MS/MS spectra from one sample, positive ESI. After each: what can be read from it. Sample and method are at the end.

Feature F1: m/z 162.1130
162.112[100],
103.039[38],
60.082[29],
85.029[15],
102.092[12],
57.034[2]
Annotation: Fragment formulas: 103.039 C4H7O3+, 60.082 C3H10N+. The ion is C7H16NO3+. Estimated probability 1.00. Observed at 0.3 min.

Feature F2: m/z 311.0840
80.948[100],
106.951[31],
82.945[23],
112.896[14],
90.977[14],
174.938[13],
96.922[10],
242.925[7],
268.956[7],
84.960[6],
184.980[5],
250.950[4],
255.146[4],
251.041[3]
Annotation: No annotation. Observed at 0.3 min.

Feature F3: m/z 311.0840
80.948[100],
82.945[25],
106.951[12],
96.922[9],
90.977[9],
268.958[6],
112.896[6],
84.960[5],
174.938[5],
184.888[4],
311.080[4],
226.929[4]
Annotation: Unassigned. Observed at 0.3 min.

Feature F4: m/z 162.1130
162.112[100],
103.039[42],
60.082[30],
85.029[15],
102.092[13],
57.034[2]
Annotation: The ion is C7H16NO3+. Estimated probability 1.00. Observed at 0.3 min.

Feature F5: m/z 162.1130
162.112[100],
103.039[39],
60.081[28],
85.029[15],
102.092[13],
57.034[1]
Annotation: Assigned ions: 103.039 C4H7O3+, 60.081 C3H10N+. The ion is C7H16NO3+. Class: Organonitrogen compounds. Estimated probability 1.00. Observed at 0.3 min.

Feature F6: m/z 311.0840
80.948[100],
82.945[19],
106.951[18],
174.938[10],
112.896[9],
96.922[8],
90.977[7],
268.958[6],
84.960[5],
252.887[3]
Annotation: Not annotated. Observed at 0.3 min.

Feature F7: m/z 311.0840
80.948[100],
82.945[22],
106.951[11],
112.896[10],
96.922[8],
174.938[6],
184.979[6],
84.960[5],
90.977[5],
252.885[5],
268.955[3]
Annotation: No annotation. Observed at 0.3 min.

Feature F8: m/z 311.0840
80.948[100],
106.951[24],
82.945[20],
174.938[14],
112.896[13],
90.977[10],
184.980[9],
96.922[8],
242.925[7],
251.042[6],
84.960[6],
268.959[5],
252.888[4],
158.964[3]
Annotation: No confident match or formula. Observed at 0.3 min.

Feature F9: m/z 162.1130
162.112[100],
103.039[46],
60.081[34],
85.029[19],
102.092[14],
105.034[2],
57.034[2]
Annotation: Main product ions: 103.039 C4H7O3+, 60.081 C3H10N+. The ion is C7H16NO3+. Class: Organonitrogen compounds. Estimated probability 1.00. Observed at 0.2 min.

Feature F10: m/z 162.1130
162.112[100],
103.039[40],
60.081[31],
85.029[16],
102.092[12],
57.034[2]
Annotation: The ion is C7H16NO3+. Estimated probability 1.00. Observed at 0.2 min.

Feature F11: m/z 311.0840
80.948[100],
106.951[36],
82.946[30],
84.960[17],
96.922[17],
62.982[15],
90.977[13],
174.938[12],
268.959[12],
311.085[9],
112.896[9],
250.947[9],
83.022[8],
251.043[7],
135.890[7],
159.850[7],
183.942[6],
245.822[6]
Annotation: Unassigned. Observed at 0.2 min.

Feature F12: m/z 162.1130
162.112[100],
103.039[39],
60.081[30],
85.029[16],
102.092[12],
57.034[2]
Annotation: The ion is C7H16NO3+. Class: Organonitrogen compounds. Estimated probability 1.00. Observed at 0.3 min.

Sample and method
Source given for the study: chemicals
Instrument: Q Exactive Plus
Study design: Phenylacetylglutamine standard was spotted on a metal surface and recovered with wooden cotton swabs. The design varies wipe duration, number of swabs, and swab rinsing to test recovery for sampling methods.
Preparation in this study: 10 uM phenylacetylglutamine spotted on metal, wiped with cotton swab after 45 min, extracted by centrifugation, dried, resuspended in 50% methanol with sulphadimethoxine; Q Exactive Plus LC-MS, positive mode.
Sample: material: phenylacetylglutamine swabbed from metal surface; dose: 10 uM; treatment: wipe 5 sec, swab rinsed
Dataset: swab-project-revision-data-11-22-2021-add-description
Tags: mass spectrometry, Phenylacetylglutamine
